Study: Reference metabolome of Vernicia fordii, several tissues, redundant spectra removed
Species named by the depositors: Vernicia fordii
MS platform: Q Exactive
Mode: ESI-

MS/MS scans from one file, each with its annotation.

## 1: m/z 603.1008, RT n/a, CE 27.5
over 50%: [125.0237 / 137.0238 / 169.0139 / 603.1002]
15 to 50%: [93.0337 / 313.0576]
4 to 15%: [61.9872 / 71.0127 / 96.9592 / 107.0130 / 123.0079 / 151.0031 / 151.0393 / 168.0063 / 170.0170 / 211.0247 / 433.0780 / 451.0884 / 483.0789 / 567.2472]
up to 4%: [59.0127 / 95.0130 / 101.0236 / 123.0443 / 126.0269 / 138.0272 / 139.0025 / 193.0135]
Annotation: The ion is C27H23O16-. Likely class: Benzene and substituted derivatives.
Annotated peaks: 101.0236 C4H5O3-; 125.0237 C6H5O3-; 137.0238 C7H5O3-; 151.0393 C8H7O3-; 169.0139 C7H5O5-; 211.0247 C9H7O6-; 313.0576 C13H13O9-; 433.0780 C20H17O11-; 451.0884 C20H19O12-; 483.0789 C20H19O14-; 603.1002 C27H23O16- (precursor)

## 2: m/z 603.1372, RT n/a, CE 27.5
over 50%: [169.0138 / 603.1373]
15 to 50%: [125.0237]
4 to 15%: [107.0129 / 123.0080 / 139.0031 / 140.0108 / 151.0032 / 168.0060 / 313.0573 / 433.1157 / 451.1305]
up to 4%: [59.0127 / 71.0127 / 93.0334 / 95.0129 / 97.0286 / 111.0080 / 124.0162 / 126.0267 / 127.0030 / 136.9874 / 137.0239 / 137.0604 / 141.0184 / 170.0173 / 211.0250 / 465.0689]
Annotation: Likely formula C28H28O15 ([M-H]-, ion C28H27O15-).
Annotated peaks: 111.0080 C5H3O3-; 125.0237 C6H5O3-; 137.0239 C7H5O3-; 140.0108 C6H4O4-•; 168.0060 C7H4O5-•; 169.0138 C7H5O5-; 211.0250 C9H7O6-; 313.0573 C13H13O9-; 433.1157 C21H21O10-; 603.1373 C28H27O15- (precursor)

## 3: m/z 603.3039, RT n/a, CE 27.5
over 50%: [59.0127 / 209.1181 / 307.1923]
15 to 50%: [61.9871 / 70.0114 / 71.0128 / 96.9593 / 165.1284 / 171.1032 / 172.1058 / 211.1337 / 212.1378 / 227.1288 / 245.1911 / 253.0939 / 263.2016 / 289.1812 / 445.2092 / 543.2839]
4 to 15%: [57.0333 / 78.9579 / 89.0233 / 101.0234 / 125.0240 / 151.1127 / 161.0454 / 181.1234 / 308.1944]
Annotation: The ion is C29H47O13-.
Annotated peaks: 125.0240 C6H5O3-; 151.1127 C10H15O-; 161.0454 C6H9O5-; 165.1284 C11H17O-; 171.1032 C9H15O3-; 181.1234 C11H17O2-; 209.1181 C12H17O3-; 211.1337 C12H19O3-; 227.1288 C12H19O4-; 245.1911 C17H25O-; 253.0939 C9H17O8-; 263.2016 C17H27O2-; 289.1812 C18H25O3-; 307.1923 C18H27O4-; 445.2092 C21H33O10-

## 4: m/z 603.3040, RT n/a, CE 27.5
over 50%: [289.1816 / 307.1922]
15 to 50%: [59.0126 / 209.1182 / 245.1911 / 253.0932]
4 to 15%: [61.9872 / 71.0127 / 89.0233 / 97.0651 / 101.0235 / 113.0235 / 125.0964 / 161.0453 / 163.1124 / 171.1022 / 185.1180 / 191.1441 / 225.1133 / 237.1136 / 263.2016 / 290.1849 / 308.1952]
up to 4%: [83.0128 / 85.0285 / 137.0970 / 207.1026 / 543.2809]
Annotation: The ion is C29H47O13-.
Annotated peaks: 97.0651 C6H9O-; 125.0964 C8H13O-; 161.0453 C6H9O5-; 163.1124 C11H15O-; 171.1022 C9H15O3-; 185.1180 C10H17O3-; 191.1441 C13H19O-; 209.1182 C12H17O3-; 225.1133 C12H17O4-; 237.1136 C13H17O4-; 245.1911 C17H25O-; 253.0932 C9H17O8-; 263.2016 C17H27O2-; 289.1816 C18H25O3-; 307.1922 C18H27O4-

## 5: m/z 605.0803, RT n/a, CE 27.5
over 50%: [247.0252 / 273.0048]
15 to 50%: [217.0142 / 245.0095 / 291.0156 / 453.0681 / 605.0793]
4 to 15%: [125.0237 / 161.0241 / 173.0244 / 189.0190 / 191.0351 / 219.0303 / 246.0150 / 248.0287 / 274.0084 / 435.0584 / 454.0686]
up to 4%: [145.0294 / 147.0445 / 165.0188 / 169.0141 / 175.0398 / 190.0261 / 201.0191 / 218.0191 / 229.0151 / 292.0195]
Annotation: Likely formula C26H22O17 ([M-H]-, ion C26H21O17-).
Annotated peaks: 125.0237 C6H5O3-; 161.0241 C9H5O3-; 191.0351 C10H7O4-; 219.0303 C11H7O5-; 247.0252 C12H7O6-; 291.0156 C13H7O8-; 435.0584 C19H15O12-; 453.0681 C19H17O13-; 605.0793 C26H21O17- (precursor)

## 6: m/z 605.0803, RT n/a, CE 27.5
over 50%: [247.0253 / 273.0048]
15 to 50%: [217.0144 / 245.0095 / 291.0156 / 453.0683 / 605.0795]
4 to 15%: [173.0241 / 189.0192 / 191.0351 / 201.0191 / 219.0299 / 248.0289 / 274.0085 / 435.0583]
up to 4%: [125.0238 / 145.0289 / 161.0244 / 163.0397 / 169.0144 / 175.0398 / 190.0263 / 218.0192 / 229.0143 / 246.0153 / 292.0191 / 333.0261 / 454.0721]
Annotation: Likely formula C26H22O17 ([M-H]-, ion C26H21O17-).
Annotated peaks: 191.0351 C10H7O4-; 219.0299 C11H7O5-; 247.0253 C12H7O6-; 291.0156 C13H7O8-; 435.0583 C19H15O12-; 453.0683 C19H17O13-; 605.0795 C26H21O17- (precursor)

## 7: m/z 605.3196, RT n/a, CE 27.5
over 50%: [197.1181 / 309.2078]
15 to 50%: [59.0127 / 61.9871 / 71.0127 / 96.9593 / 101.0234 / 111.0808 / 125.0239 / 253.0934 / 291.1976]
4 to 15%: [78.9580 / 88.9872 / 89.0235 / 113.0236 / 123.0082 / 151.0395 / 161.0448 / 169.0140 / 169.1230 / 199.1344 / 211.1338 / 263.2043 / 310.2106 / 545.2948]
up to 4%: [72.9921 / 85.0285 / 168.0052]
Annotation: The ion is C29H49O13-.
Annotated peaks: 88.9872 C2HO4-; 111.0808 C7H11O-; 113.0236 C5H5O3-; 125.0239 C6H5O3-; 151.0395 C8H7O3-; 161.0448 C6H9O5-; 169.0140 C7H5O5-; 169.1230 C10H17O2-; 197.1181 C11H17O3-; 199.1344 C11H19O3-; 211.1338 C12H19O3-; 253.0934 C9H17O8-; 291.1976 C18H27O3-; 309.2078 C18H29O4-

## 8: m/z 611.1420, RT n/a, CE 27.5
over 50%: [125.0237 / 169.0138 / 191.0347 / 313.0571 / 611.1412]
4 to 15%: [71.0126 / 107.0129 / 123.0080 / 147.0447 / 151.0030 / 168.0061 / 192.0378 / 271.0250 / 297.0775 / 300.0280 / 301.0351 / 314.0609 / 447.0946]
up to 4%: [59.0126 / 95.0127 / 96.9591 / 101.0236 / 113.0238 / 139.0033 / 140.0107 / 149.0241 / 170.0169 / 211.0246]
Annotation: Likely formula C30H28O14 ([M-H]-, ion C30H27O14-).
Annotated peaks: 125.0237 C6H5O3-; 147.0447 C9H7O2-; 169.0138 C7H5O5-; 191.0347 C10H7O4-; 297.0775 C17H13O5-; 301.0351 C15H9O7-; 313.0571 C13H13O9-; 447.0946 C21H19O11-; 611.1412 C30H27O14- (precursor)

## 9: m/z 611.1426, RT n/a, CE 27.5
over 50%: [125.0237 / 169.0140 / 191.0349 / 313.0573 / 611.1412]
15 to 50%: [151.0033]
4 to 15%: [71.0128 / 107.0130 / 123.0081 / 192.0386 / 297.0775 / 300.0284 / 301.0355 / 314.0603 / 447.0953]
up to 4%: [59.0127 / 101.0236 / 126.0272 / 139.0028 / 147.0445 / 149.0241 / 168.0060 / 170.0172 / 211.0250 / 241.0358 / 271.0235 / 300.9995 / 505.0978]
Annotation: Likely formula C30H28O14 ([M-H]-, ion C30H27O14-).
Annotated peaks: 125.0237 C6H5O3-; 169.0140 C7H5O5-; 191.0349 C10H7O4-; 297.0775 C17H13O5-; 301.0355 C15H9O7-; 313.0573 C13H13O9-; 447.0953 C21H19O11-; 611.1412 C30H27O14- (precursor)

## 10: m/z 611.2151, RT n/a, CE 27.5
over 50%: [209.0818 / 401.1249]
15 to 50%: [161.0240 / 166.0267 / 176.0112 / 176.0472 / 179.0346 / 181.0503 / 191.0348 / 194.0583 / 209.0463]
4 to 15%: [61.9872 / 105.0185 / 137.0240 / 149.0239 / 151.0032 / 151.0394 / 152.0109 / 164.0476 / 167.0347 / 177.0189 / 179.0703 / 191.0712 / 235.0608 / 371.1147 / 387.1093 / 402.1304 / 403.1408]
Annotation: The ion is C32H35O12-.
Annotated peaks: 105.0185 C3H5O4-; 137.0240 C7H5O3-; 149.0239 C8H5O3-; 151.0394 C8H7O3-; 161.0240 C9H5O3-; 166.0267 C8H6O4-•; 167.0347 C8H7O4-; 176.0472 C10H8O3-•; 177.0189 C9H5O4-; 179.0346 C9H7O4-; 181.0503 C9H9O4-; 191.0348 C10H7O4-; 191.0712 C11H11O3-; 194.0583 C10H10O4-•; 209.0463 C10H9O5-; 209.0818 C11H13O4-; 235.0608 C12H11O5-; 371.1147 C20H19O7-; 387.1093 C20H19O8-; 401.1249 C21H21O8-; 403.1408 C21H23O8-

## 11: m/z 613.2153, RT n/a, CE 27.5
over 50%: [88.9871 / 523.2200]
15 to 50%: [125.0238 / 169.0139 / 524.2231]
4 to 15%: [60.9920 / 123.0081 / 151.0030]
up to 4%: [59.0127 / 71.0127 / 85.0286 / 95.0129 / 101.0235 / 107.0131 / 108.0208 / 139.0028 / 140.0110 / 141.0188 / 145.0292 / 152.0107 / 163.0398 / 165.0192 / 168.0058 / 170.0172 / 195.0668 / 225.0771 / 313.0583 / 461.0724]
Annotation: Formula only (level 4): C28H32F2N8O4S, [M-H]-.
Annotated peaks: 88.9871 C3H2FS-

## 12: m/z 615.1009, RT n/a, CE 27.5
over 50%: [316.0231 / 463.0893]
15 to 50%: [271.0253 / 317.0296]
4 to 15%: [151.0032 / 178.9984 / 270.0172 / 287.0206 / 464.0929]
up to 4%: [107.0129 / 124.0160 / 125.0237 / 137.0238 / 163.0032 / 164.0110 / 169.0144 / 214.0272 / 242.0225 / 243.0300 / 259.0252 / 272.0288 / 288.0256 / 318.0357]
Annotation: Likely formula C28H24O16 ([M-H]-, ion C28H23O16-). Likely class: Flavonoids.
Structure candidates for C28H24O16 [M-H]-, most likely first: CC1OC(Oc2c(-c3cc(O)c(O)c(OC(=O)c4cc(O)c(O)c(O)c4)c3)oc3cc(O)cc(O)c3c2=O)C(O)C(O)C1O (in silico) 0.07; Myricetin 3-(3''-galloylrhamnoside), CC1OC(Oc2c(-c3cc(O)c(O)c(O)c3)oc3cc(O)cc(O)c3c2=O)C(O)C(OC(=O)c2cc(O)c(O)c(O)c2)C1O 0.05; CC1OC(Oc2c(-c3cc(O)c(O)c(O)c3)oc3cc(O)cc(OC(=O)c4cc(O)c(O)c(O)c4)c3c2=O)C(O)C(O)C1O (in silico) 0.03; other 0.85
Annotated peaks: 316.0231 C15H8O8-•; 317.0296 C15H9O8-; 463.0893 C21H19O12-
